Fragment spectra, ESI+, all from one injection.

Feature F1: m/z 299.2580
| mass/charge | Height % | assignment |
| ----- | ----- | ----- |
| 69.0706 | 5 | C5H9+ |
| 95.0848 | 5 | C7H11+ |
| 97.1000 | 5 | C7H13+ |
| 113.0924 | 5 |  |
| 130.9402 | 8 |  |
| 137.1342 | 5 |  |
| 147.1142 | 4 |  |
| 161.1331 | 5 | C12H17+ (C6H18O3 lost) |
| 179.1416 | 3 |  |
| 181.1627 | 4 |  |
| 187.0013 | 13 |  |
| 211.1673 | 6 | C13H23O2+ (C5H12O lost) |
| 235.2443 | 5 |  |
| 243.0661 | 10 |  |
| 245.2261 | 9 | C18H29+ (3 H2O lost) |
| 249.1795 | 5 |  |
| 253.2514 | 4 | C17H33O+ (CH2O2 lost) |
| 257.9648 | 3 |  |
| 263.2387 | 14 |  |
| 267.1982 | 10 |  |
| 281.2473 | 100 | C18H33O2+ (H2O lost) |
| 299.2568 | 37 | C18H35O3+ (precursor) |
Annotation: C18H35O3+; most likely C18H34O3 as [M+H]+. No structure assigned. Elutes at 58 s.
Ranked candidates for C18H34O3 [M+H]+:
  10-Oxooctadecanoic acid, CCCCCCCCC(=O)CCCCCCCCC(=O)O 0.16
  FA 18:1+1O, CCCCCCCCC1OC1CCCCCCCC(=O)O 0.07
  9-Oxooctadecanoic acid, CCCCCCCCCC(=O)CCCCCCCC(=O)O 0.04
  8-oxo-octadecanoic acid, CCCCCCCCCCC(=O)CCCCCCC(=O)O 0.04
  something else 0.69

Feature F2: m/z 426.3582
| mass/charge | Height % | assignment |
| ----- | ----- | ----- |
| 60.0833 | 2 |  |
| 85.0297 | 13 |  |
| 121.1013 | 1 | C9H13+ |
| 135.1164 | 1 | C10H15+ |
| 144.1016 | 3 | C7H14NO2+ |
| 149.1318 | 1 | C11H17+ |
| 157.0490 | 1 | C7H9O4+ |
| 241.1447 | 1 | C13H21O4+ (C12H27N lost) |
| 247.2402 | 2 | C18H31+ (C7H17NO4 lost) |
| 255.1597 | 1 | C14H23O4+ (C11H25N lost) |
| 265.2521 | 3 | C18H33O+ (C7H15NO3 lost) |
| 269.1748 | 1 | C15H25O4+ (C10H23N lost) |
| 283.1898 | 2 | C16H27O4+ (C9H21N lost) |
| 297.2070 | 2 | C17H29O4+ (C8H19N lost) |
| 311.2231 | 1 | C18H31O4+ (C7H17N lost) |
| 325.2360 | 1 | C19H33O4+ (C6H15N lost) |
| 367.2848 | 10 | C22H39O4+ (C3H9N lost) |
| 426.3573 | 100 | C25H48NO4+ (precursor) |
Annotation: [M+H]+ of CAR 18:1, C25H47NO4 (rule-based lipid annotation). Elutes at 105 s.

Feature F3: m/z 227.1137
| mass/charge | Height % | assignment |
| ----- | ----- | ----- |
| 83.0616 | 6 |  |
| 93.0444 | 3 | C5H5N2+ (C4H10N2O3 lost) |
| 95.0615 | 6 |  |
| 102.0914 | 2 |  |
| 110.0715 | 72 | C5H8N3+ histidine immonium |
| 114.8924 | 26 |  |
| 122.0718 | 12 | C6H8N3+ (C3H7NO3 lost) |
| 138.0660 | 3 | C6H8N3O+ (C3H7NO2 lost) |
| 146.0699 | 5 | C8H8N3+ (CH7NO3 lost) |
| 152.0828 | 6 |  |
| 156.0754 | 52 | C6H10N3O2+ (C3H5NO lost) |
| 164.0810 | 16 | C8H10N3O+ (CH5NO2 lost) |
| 166.9470 | 3 |  |
| 180.0790 | 8 |  |
| 181.1086 | 13 | C8H13N4O+ (CH2O2 lost) |
| 192.0789 | 3 |  |
| 198.0872 | 7 | C8H12N3O3+ (CH3N lost) |
| 209.1015 | 8 | C9H13N4O2+ (H2O lost) |
| 210.0863 | 42 | C9H12N3O3+ (NH3 lost) |
| 227.1131 | 100 | C9H15N4O3+ (precursor) |
Annotation: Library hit: Carnosine; C9H14N4O3; [M+H]+; [nH]1cncc1CC(N=C(O)CCN)C(=O)O. Elutes at 23 s.

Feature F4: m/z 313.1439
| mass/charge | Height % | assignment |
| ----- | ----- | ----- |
| 91.0552 | 79 | C7H7+ |
| 149.0233 | 100 | C8H5O3+ (C11H16O lost) |
| 205.0858 | 33 | C12H13O3+ (C7H8O lost) |
| 239.0681 | 5 | C15H11O3+ (C4H10O lost) |
| 313.1437 | 40 | C19H21O4+ (precursor) |
Annotation: Ion formula C19H21O4+; adduct and structure open. Class: Benzene and substituted derivatives. Elutes at 67 s.

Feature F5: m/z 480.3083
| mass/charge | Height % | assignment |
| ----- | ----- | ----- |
| 104.1064 | 3 |  |
| 181.0253 | 3 |  |
| 184.0734 | 3 |  |
| 308.2978 | 7 |  |
| 339.2889 | 100 | C21H39O3+ (C2H8NO4P lost) |
| 419.2544 | 7 | C21H40O6P+ (C2H7NO lost) |
| 462.2937 | 40 | C23H45NO6P+ (H2O lost) |
Annotation: LPE 18:1, C23H46NO7P, [M+H]+; lysophosphatidylethanolamine by its class-specific fragments. Double-bond position and branching are not determined. Elutes at 112 s.

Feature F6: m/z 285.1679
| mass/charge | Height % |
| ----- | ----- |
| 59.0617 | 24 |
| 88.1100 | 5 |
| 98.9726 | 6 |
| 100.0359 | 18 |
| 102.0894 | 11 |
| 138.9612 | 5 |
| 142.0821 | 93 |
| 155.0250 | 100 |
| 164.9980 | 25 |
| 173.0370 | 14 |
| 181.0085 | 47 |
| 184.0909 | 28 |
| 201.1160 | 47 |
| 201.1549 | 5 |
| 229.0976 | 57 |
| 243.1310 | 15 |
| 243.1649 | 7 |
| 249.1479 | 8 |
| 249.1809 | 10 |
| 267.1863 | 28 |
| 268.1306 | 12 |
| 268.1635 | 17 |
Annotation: Unknown. Elutes at 19 s.

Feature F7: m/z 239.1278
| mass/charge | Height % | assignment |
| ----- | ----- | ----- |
| 59.0505 | 11 |  |
| 77.0395 | 8 | C6H5+ (C7H14O4 lost) |
| 105.0332 | 51 | C7H5O+ (C6H14O3 lost) |
| 117.0906 | 4 |  |
| 163.0742 | 100 | C10H11O2+ (C3H8O2 lost) |
| 207.0437 | 3 |  |
| 239.1290 | 29 | C13H19O4+ (precursor) |
Annotation: C13H19O4+; most likely C13H18O4 as [M+H]+. No structure assigned. Elutes at 32 s.
Ranked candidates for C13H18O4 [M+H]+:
  1-(2-hydroxypropoxy)propan-2-yl benzoate, CC(O)COCC(C)OC(=O)c1ccccc1 0.30
  3-(3-hydroxypropoxy)propyl benzoate, O=C(OCCCOCCCO)c1ccccc1 0.12
  2-(2-hydroxypropoxy)propyl benzoate, CC(O)COC(C)COC(=O)c1ccccc1 0.06
  1-(1-hydroxypropan-2-yloxy)propan-2-yl benzoate, CC(CO)OCC(C)OC(=O)c1ccccc1 0.06
  2-(1-hydroxypropan-2-yloxy)propyl benzoate, CC(CO)OC(C)COC(=O)c1ccccc1 0.03
  something else 0.43

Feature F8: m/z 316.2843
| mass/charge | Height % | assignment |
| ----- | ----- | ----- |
| 71.0871 | 3 |  |
| 81.0706 | 4 | C6H9+ |
| 95.0869 | 3 |  |
| 235.2446 | 4 |  |
| 245.2260 | 11 | C18H29+ (H9NO3 lost) |
| 253.2533 | 5 | C17H33O+ (CH5NO2 lost) |
| 263.2371 | 14 | C18H31O+ (2 H2O + NH3 lost) |
| 267.1917 | 4 |  |
| 281.2472 | 100 | C18H33O2+ (H2O + NH3 lost) |
| 299.2571 | 46 | C18H35O3+ (NH3 lost) |
| 316.2852 | 18 | C18H38NO3+ (precursor) |
Annotation: Ion formula C18H38NO3+; adduct and structure open. Class: Fatty Acyls. Elutes at 67 s.

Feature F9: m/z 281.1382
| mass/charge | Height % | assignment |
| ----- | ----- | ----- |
| 61.0306 | 3 |  |
| 69.0350 | 12 |  |
| 83.0502 | 3 |  |
| 85.0291 | 3 | C4H5O2+ (C11H16O3 lost) |
| 91.0548 | 5 | C7H7+ (C8H14O5 lost) |
| 105.0696 | 7 | C8H9+ (C7H12O5 lost) |
| 107.0855 | 26 | C8H11+ (C7H10O5 lost) |
| 111.0443 | 3 | C6H7O2+ (C9H14O3 lost) |
| 119.0855 | 6 | C9H11+ (C6H10O5 lost) |
| 129.0535 | 8 | C6H9O3+ (C9H12O2 lost) |
| 133.0641 | 49 | C9H9O+ (C6H12O4 lost) |
| 135.0797 | 83 | C9H11O+ (C6H10O4 lost) |
| 147.0654 | 10 | C6H11O4+ (C9H10O lost) |
| 149.0222 | 15 | C8H5O3+ (C7H16O2 lost) |
| 150.0253 | 21 |  |
| 151.0275 | 26 |  |
| 206.0895 | 3 |  |
| 207.0900 | 5 |  |
| 263.1274 | 5 | C15H19O4+ (H2O lost) |
| 281.1363 | 100 | C15H21O5+ (precursor) |
Annotation: Ion formula C15H21O5+; adduct and structure open. Elutes at 45 s.

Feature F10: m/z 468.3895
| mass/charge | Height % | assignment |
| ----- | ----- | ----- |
| 89.0603 | 8 |  |
| 133.0855 | 14 |  |
| 177.1113 | 8 |  |
| 239.1484 | 2 |  |
| 283.1751 | 69 | C12H27O7+ (C12H27N lost) |
| 451.3606 | 25 | C24H51O7+ (NH3 lost) |
| 468.3899 | 100 | C24H54NO7+ (precursor) |
Annotation: C24H54NO7+; most likely C24H50O7 as [M+NH4]+. No structure assigned. Elutes at 97 s.
Ranked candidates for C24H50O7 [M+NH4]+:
  Hexaethylene glycol monododecyl ether, CCCCCCCCCCCCOCCOCCOCCOCCOCCOCCO 0.45
  CCCCCCCCCCC(C)OCCOCCOCCOCCOCCOCCO (in silico) 0.04
  CCCCCCCC(CCCC)OCCOCCOCCOCCOCCOCCO 0.03
  something else 0.48

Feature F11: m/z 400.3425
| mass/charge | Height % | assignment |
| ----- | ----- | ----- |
| 60.0832 | 2 |  |
| 85.0293 | 17 | C4H5O2+ |
| 144.1015 | 3 | C7H14NO2+ |
| 239.2360 | 4 | C16H31O+ (C7H15NO3 lost) |
| 257.2476 | 1 | C16H33O2+ (C7H13NO2 lost) |
| 341.2681 | 19 | C20H37O4+ (C3H9N lost) |
| 400.3409 | 100 | C23H46NO4+ (precursor) |
Annotation: Ion formula C23H46NO4+; adduct and structure open. Class: Fatty Acyls. Elutes at 97 s.

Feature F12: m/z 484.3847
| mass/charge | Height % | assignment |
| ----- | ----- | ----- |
| 85.1036 | 1 |  |
| 88.1129 | 13 |  |
| 89.0599 | 3 | C4H9O2+ |
| 117.0905 | 1 |  |
| 133.0851 | 6 | C6H13O3+ |
| 177.1102 | 4 |  |
| 229.2130 | 2 |  |
| 273.2402 | 2 |  |
| 283.1762 | 2 | C12H27O7+ |
| 327.1992 | 13 | C14H31O8+ (C10H23N lost) |
| 431.3282 | 1 |  |
| 449.3372 | 2 |  |
| 449.3735 | 2 |  |
| 467.2994 | 3 |  |
| 467.3567 | 35 | C24H51O8+ (NH3 lost) |
| 467.3959 | 2 |  |
| 484.3861 | 100 | C24H54NO8+ (precursor) |
Annotation: Ion formula C24H54NO8+; adduct and structure open. Class: Organooxygen compounds. Elutes at 68 s.

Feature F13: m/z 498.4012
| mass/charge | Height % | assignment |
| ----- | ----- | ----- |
| 89.0606 | 5 | C4H9O2+ |
| 89.0743 | 1 |  |
| 133.0855 | 8 | C6H13O3+ |
| 177.1114 | 4 | C8H17O4+ |
| 184.0722 | 5 | C9H12O4+• |
| 185.0811 | 1 |  |
| 186.0768 | 2 | C8H12NO4+ |
| 221.1376 | 2 | C10H21O5+ |
| 239.1479 | 1 | C10H23O6+ |
| 283.1720 | 3 |  |
| 327.2012 | 29 | C14H31O8+ (C11H25N lost) |
| 344.9401 | 2 |  |
| 372.9687 | 3 |  |
| 420.3338 | 1 |  |
| 431.3021 | 1 |  |
| 445.3734 | 3 |  |
| 463.3912 | 2 |  |
| 481.3313 | 2 |  |
| 481.3739 | 19 | C25H53O8+ (NH3 lost) |
| 496.7872 | 2 |  |
| 498.3978 | 100 | C25H56NO8+ (precursor) |
Annotation: C25H56NO8+; most likely C25H52O8 as [M+NH4]+. No structure assigned. Elutes at 82 s.
Ranked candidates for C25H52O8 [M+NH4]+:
  CCCCCCCCCCCOCCOCCOCCOCCOCCOCCOCCO 0.30
  CCCCCCCCCC(C)OCCOCCOCCOCCOCCOCCOCCO (in silico) 0.06
  something else 0.64

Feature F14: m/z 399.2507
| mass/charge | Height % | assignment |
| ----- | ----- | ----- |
| 57.0718 | 6 |  |
| 59.0622 | 3 |  |
| 60.0831 | 3 |  |
| 85.0291 | 28 | C4H5O2+ |
| 86.0326 | 8 |  |
| 101.0975 | 6 |  |
| 119.0840 | 3 |  |
| 143.0105 | 3 |  |
| 144.0993 | 4 |  |
| 199.0726 | 47 | C6H16O5P+ |
| 243.0999 | 3 |  |
| 264.1342 | 3 |  |
| 265.1367 | 4 |  |
| 299.1627 | 92 | C12H28O6P+ (C6H12O lost) |
| 317.1165 | 5 |  |
| 338.9690 | 3 |  |
| 340.2555 | 14 |  |
| 399.2482 | 100 | C18H40O7P+ (precursor) |
Annotation: Tri(butoxyethyl)phosphate, CCCCOCCOP(=O)(OCCOCCCC)OCCOCCCC; C18H39O7P, [M+H]+. No standard was run. Elutes at 71 s.
Ranked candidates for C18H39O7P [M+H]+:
  Tri(butoxyethyl)phosphate, CCCCOCCOP(=O)(OCCOCCCC)OCCOCCCC 0.95
  something else 0.05

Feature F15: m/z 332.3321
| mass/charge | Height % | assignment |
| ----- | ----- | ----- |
| 91.0548 | 3 | C7H7+ |
| 105.0327 | 1 |  |
| 117.0694 | 3 | C9H9+ |
| 119.0855 | 23 | C9H11+ |
| 142.0852 | 2 |  |
| 149.0581 | 10 |  |
| 181.1570 | 2 |  |
| 207.0366 | 2 |  |
| 212.2382 | 8 | C14H30N+ (C9H12 lost) |
| 223.0651 | 2 |  |
| 237.2139 | 1 |  |
| 279.2166 | 1 |  |
| 279.2343 | 1 |  |
| 283.1910 | 1 |  |
| 283.2266 | 2 |  |
| 297.2399 | 3 |  |
| 297.2646 | 2 |  |
| 315.1221 | 1 |  |
| 315.1477 | 4 |  |
| 315.2394 | 2 |  |
| 315.2669 | 3 |  |
| 332.3314 | 100 | C23H42N+ (precursor) |
Annotation: Ion formula C23H42N+; adduct and structure open. Elutes at 71 s.

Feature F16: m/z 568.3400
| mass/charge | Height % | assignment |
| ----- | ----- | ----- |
| 125.0003 | 4 | C2H6O4P+ |
| 184.0729 | 85 | C5H15NO4P+ |
| 550.3281 | 16 |  |
| 568.3388 | 100 | C30H51NO7P+ (precursor) |
Annotation: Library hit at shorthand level: LPC 22:6 | C30H50NO7P | [M+H]+. Elutes at 75 s.

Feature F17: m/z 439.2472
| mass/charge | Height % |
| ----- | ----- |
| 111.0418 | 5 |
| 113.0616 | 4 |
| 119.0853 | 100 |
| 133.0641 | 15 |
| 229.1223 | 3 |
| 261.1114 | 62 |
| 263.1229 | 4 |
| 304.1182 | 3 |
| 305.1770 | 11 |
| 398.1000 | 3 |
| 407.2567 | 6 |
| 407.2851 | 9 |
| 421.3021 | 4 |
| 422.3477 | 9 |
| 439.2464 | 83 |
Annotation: Unassigned. Elutes at 59 s.

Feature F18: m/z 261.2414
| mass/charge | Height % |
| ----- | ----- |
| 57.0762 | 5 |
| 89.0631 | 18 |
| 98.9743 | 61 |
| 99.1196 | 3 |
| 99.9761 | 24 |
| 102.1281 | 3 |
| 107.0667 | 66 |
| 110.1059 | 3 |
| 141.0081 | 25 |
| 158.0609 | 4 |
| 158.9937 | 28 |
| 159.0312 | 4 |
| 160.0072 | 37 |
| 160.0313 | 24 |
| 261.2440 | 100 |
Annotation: Unknown. Elutes at 96 s.

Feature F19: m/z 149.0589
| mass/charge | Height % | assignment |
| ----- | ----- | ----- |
| 51.0259 | 5 |  |
| 65.0398 | 44 |  |
| 77.0396 | 44 | C6H5+ (C3H4O2 lost) |
| 80.0273 | 2 |  |
| 93.0339 | 23 | C6H5O+ (C3H4O lost) |
| 105.0330 | 64 | C7H5O+ (C2H4O lost) |
| 121.0272 | 61 | C7H5O2+ (C2H4 lost) |
| 149.0588 | 100 | C9H9O2+ (precursor) |
Annotation: Ion formula C9H9O2+; adduct and structure open. Elutes at 40 s.
Ranked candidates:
  2-Hydroxyethyl benzoate, O=C(OCCO)c1ccccc1 as [M+H-H2O]+ 0.39
  2-phenyl-1,3-dioxolan-2-ol, OC1(c2ccccc2)OCCO1 as [M+H-H2O]+ 0.06
  Vinyl benzoate, C=COC(=O)c1ccccc1 as [M+H]+ 0.06
  Cinnamic acid, O=C(O)C=Cc1ccccc1 as [M+H]+ 0.04
  something else 0.45

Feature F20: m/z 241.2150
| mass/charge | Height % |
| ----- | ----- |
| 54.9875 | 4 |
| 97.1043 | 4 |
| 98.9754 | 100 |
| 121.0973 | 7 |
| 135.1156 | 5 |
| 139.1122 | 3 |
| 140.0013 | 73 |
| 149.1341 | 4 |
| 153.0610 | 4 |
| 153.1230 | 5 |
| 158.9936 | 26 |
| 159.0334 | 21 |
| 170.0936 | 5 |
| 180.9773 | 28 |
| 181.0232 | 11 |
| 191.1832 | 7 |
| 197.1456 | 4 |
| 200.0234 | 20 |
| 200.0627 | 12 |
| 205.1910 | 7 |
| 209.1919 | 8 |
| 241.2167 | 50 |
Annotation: No annotation. Elutes at 76 s.

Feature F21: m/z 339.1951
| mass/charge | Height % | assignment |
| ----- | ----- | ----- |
| 59.0627 | 4 |  |
| 133.0643 | 40 | C9H9O+ |
| 189.1269 | 100 | C13H17O+ (C9H10O2 lost) |
| 256.9649 | 7 |  |
| 321.2824 | 4 |  |
| 339.1969 | 12 | C22H27O3+ (precursor) |
Annotation: Ion formula C22H27O3+; adduct and structure open. Elutes at 91 s.

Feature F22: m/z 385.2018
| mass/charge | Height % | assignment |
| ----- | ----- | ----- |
| 59.0627 | 3 |  |
| 105.0696 | 3 |  |
| 133.0643 | 100 | C9H9O+ |
| 235.1342 | 6 | C14H19O3+ (C9H10O2 lost) |
| 251.1280 | 60 | C14H19O4+ (C9H10O lost) |
| 367.1897 | 5 | C23H27O4+ (H2O lost) |
| 385.1974 | 12 | C23H29O5+ (precursor) |
Annotation: Ion formula C23H29O5+; adduct and structure open. Elutes at 59 s.

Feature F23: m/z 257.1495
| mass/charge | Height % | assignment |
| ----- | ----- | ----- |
| 89.0347 | 12 | C2H5N2O2+ (C10H16O2 lost) |
| 98.9748 | 9 |  |
| 102.0919 | 5 | C5H12NO+ (C7H9NO3 lost) |
| 131.0802 | 32 | C5H11N2O2+ (C7H10O2 lost) |
| 164.0795 | 5 |  |
| 173.1278 | 100 | C8H17N2O2+ (C4H4O2 lost) |
| 215.1390 | 18 | C10H19N2O3+ (C2H2O lost) |
| 240.1232 | 3 |  |
| 257.1475 | 24 | C12H21N2O4+ (precursor) |
Annotation: Formula C12H20N2O4 ([M+H]+), rings plus double bonds: 4. No structure assigned. Elutes at 12 s.

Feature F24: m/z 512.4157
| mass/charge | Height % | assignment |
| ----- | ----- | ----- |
| 89.0601 | 6 | C4H9O2+ |
| 133.0855 | 12 | C6H13O3+ |
| 177.1096 | 6 |  |
| 221.1374 | 2 |  |
| 283.1735 | 2 |  |
| 327.2007 | 52 | C14H31O8+ (C12H27N lost) |
| 495.3865 | 15 | C26H55O8+ (NH3 lost) |
| 512.4152 | 100 | C26H58NO8+ (precursor) |
Annotation: C26H58NO8+; most likely C26H54O8 as [M+NH4]+. No structure assigned. Elutes at 98 s.
Ranked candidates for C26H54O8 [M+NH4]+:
  Dodecylheptaglycol, CCCCCCCCCCCCOCCOCCOCCOCCOCCOCCOCCO 0.18
  CCCCCCCCCCC(C)OCCOCCOCCOCCOCCOCCOCCO (in silico) 0.07
  CCCCCCCC(CCCC)OCCOCCOCCOCCOCCOCCOCCO 0.06
  something else 0.69

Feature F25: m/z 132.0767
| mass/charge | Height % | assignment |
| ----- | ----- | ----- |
| 58.0549 | 2 |  |
| 72.0571 | 5 |  |
| 86.0717 | 4 |  |
| 87.0561 | 12 | C3H7N2O+ (CH3NO lost) |
| 87.0791 | 4 |  |
| 90.0553 | 65 | C3H8NO2+ (CH2N2 lost) |
| 114.0661 | 11 | C4H8N3O+ (H2O lost) |
| 115.0504 | 6 |  |
| 132.0763 | 100 | C4H10N3O2+ (precursor) |
Annotation: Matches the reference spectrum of Creatine. Formula C4H9N3O2, ion [M+H]+, structure CN(CC(=O)O)C(=N)N. Elutes at 22 s.

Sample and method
Sample origin: Mus musculus
Sample: method: positive mode; genotype: mdx/mTR mutant; health: muscular dystrophy model; material: tibialis anterior skeletal muscle
Data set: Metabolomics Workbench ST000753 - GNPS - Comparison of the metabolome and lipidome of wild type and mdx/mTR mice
